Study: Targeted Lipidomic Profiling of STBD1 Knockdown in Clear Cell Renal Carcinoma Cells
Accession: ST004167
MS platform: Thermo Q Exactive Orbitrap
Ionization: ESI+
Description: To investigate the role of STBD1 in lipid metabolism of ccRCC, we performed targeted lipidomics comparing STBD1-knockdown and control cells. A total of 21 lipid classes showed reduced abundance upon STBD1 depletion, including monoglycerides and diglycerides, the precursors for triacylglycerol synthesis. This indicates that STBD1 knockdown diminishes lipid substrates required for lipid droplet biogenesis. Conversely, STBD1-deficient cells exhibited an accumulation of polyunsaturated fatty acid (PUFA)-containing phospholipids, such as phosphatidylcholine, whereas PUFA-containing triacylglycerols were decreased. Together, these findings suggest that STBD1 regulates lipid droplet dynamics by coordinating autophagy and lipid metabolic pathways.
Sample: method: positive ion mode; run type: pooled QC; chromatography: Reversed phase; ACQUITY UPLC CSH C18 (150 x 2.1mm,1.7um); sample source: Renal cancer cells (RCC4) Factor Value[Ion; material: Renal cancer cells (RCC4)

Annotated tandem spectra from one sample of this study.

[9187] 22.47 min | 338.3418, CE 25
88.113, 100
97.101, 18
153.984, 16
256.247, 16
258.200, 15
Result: Composition C22H44NO+; not identified further. Estimated probability 0.92.
Annotated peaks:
  88.113 = C5H14N+
  97.101 = C7H13+
Ranked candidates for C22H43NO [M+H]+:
  N-pentylheptadec-9-enamide, CCCCCCCC=CCCCCCCCC(=O)NCCCCC 24%
  other 76%

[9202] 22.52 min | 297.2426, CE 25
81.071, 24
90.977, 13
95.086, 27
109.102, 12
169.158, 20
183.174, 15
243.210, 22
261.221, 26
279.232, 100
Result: Composition C18H33O3+; not identified further. Estimated probability 1.00.
Annotated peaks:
  81.071 = C6H9+
  95.086 = C7H11+
  109.102 = C8H13+
  279.232 = C18H31O2+ (loss of H2O)

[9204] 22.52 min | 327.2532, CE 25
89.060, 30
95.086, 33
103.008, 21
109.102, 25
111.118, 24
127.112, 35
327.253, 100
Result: Best ion formula, uncertain: C19H35O4+. Estimated probability 0.86.
Annotated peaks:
  95.086 = C7H11+
  109.102 = C8H13+
  111.118 = C8H15+
  127.112 = C8H15O+
  327.253 = C19H35O4+ (precursor)

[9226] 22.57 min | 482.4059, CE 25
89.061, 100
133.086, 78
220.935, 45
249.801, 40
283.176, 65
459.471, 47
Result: C25H56NO7+; most likely C25H52O7 as [M+NH4]+. No structure assigned. Likely class: Organooxygen compounds. Estimated probability 0.94.
Annotated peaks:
  283.176 = C12H27O7+
Ranked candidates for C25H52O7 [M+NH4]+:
  CCCCCCCCCCCCCOCCOCCOCCOCCOCCOCCO 30%
  CCCCCCCCCCCC(C)OCCOCCOCCOCCOCCOCCO (in silico) 4%
  CC(C)CCCCCCCCCCOCCOCCOCCOCCOCCOCCO 3%
  other 63%

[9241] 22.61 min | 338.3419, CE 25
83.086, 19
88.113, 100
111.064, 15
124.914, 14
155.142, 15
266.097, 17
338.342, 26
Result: Composition C22H44NO+; not identified further. Estimated probability 0.91.
Annotated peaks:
  83.086 = C6H11+
  88.113 = C5H14N+
  338.342 = C22H44NO+ (precursor)
Ranked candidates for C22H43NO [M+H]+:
  N-pentylheptadec-9-enamide, CCCCCCCC=CCCCCCCCC(=O)NCCCCC 11%
  other 89%

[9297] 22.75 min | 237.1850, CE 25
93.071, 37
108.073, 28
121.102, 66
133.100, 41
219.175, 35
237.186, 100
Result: Composition C15H25O2+; not identified further. Estimated probability 1.00.
Annotated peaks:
  93.071 = C7H9+
  121.102 = C9H13+
  219.175 = C15H23O+ (loss of H2O)
  237.186 = C15H25O2+ (precursor)

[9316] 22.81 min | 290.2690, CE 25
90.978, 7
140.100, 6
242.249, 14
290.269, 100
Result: Composition C16H36NO3+; not identified further. Estimated probability 0.92.
Annotated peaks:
  242.249 = C15H32NO+ (loss of CH4O2)
  290.269 = C16H36NO3+ (precursor)
Ranked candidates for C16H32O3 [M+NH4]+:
  16-hydroxypalmitic acid, O=C(O)CCCCCCCCCCCCCCCO 10%
  other 90%

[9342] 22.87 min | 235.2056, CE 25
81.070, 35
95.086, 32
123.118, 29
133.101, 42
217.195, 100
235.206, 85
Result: Composition C16H27O+; not identified further. Estimated probability 0.97.
Annotated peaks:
  81.070 = C6H9+
  95.086 = C7H11+
  123.118 = C9H15+
  133.101 = C10H13+
  217.195 = C16H25+ (loss of H2O)
  235.206 = C16H27O+ (precursor)
Ranked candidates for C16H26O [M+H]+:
  CC12CCCC3CC1C1(CCCC1)C(O)C32C 7%
  2-butyl-4-prop-2-enyl-1-oxaspiro[4.5]dec-3-ene, C=CCC1=CC(CCCC)OC12CCCCC2 4%
  other 89%

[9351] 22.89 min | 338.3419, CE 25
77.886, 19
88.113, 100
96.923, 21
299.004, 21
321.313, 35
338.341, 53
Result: Composition C22H44NO+; not identified further. Estimated probability 0.92.
Annotated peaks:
  88.113 = C5H14N+
  338.341 = C22H44NO+ (precursor)

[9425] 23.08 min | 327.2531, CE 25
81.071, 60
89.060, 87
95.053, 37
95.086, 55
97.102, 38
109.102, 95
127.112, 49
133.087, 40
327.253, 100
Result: Composition C19H35O4+; not identified further. Estimated probability 1.00.
Annotated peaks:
  81.071 = C6H9+
  95.086 = C7H11+
  97.102 = C7H13+
  109.102 = C8H13+
  127.112 = C8H15O+
  327.253 = C19H35O4+ (precursor)

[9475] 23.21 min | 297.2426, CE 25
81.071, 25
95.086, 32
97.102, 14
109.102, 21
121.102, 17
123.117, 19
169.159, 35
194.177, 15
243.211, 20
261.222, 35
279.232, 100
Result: Composition C18H33O3+; not identified further. Estimated probability 1.00.
Annotated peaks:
  81.071 = C6H9+
  95.086 = C7H11+
  97.102 = C7H13+
  109.102 = C8H13+
  121.102 = C9H13+
  123.117 = C9H15+
  169.159 = C11H21O+
  261.222 = C18H29O+ (loss of 2 H2O)
  279.232 = C18H31O2+ (loss of H2O)

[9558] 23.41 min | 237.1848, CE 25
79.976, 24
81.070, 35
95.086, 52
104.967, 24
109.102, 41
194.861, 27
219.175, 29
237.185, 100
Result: Composition C15H25O2+; not identified further. Estimated probability 0.99.
Annotated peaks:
  81.070 = C6H9+
  95.086 = C7H11+
  109.102 = C8H13+
  219.175 = C15H23O+ (loss of H2O)
  237.185 = C15H25O2+ (precursor)
Ranked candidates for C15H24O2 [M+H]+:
  Prehelminthosporol, C=C1C2C(O)OCC3C2C(C(C)C)CCC13C 7%
  CC1C(=O)CC2CC3CC(C)(C)C(O)C3C21C 4%
  other 89%

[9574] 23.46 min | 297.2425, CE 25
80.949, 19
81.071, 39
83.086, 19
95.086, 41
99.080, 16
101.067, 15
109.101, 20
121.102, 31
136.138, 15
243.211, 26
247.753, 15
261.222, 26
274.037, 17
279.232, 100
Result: Composition C18H33O3+; not identified further. Estimated probability 1.00.
Annotated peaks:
  81.071 = C6H9+
  83.086 = C6H11+
  95.086 = C7H11+
  99.080 = C6H11O+
  109.101 = C8H13+
  121.102 = C9H13+
  243.211 = C18H27+ (loss of 3 H2O)
  261.222 = C18H29O+ (loss of 2 H2O)
  279.232 = C18H31O2+ (loss of H2O)

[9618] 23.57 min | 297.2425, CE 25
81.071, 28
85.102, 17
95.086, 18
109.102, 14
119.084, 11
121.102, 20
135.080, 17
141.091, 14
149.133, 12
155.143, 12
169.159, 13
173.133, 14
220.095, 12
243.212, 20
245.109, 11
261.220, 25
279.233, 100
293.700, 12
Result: Composition C18H33O3+; not identified further. Estimated probability 1.00.
Annotated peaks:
  81.071 = C6H9+
  85.102 = C6H13+
  95.086 = C7H11+
  109.102 = C8H13+
  121.102 = C9H13+
  141.091 = C8H13O2+
  149.133 = C11H17+
  155.143 = C10H19O+
  169.159 = C11H21O+
  243.212 = C18H27+ (loss of 3 H2O)
  279.233 = C18H31O2+ (loss of H2O)

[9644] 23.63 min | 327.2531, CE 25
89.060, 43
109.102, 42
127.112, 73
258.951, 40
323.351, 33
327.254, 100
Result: Composition C19H35O4+; not identified further. Estimated probability 0.92.
Annotated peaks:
  109.102 = C8H13+
  127.112 = C8H15O+
  327.254 = C19H35O4+ (precursor)

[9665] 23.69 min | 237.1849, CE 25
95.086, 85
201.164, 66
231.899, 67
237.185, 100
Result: Composition C15H25O2+; not identified further. Estimated probability 0.99.
Annotated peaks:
  95.086 = C7H11+
  201.164 = C15H21+ (loss of 2 H2O)
  237.185 = C15H25O2+ (precursor)

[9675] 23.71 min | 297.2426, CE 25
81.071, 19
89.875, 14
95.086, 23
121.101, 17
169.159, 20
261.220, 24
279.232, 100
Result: Composition C18H33O3+; not identified further. Estimated probability 1.00.
Annotated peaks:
  81.071 = C6H9+
  95.086 = C7H11+
  121.101 = C9H13+
  169.159 = C11H21O+
  279.232 = C18H31O2+ (loss of H2O)

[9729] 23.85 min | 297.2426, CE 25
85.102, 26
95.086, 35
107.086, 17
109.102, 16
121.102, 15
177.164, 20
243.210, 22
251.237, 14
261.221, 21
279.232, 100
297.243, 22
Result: Composition C18H33O3+; not identified further. Estimated probability 1.00.
Annotated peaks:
  85.102 = C6H13+
  95.086 = C7H11+
  107.086 = C8H11+
  109.102 = C8H13+
  121.102 = C9H13+
  177.164 = C13H21+
  279.232 = C18H31O2+ (loss of H2O)
  297.243 = C18H33O3+ (precursor)

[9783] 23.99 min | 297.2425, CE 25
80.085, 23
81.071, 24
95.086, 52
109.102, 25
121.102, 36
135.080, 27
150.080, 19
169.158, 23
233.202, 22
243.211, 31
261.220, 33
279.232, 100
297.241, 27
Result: Composition C18H33O3+; not identified further. Estimated probability 1.00.
Annotated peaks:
  81.071 = C6H9+
  95.086 = C7H11+
  109.102 = C8H13+
  121.102 = C9H13+
  279.232 = C18H31O2+ (loss of H2O)
  297.241 = C18H33O3+ (precursor)
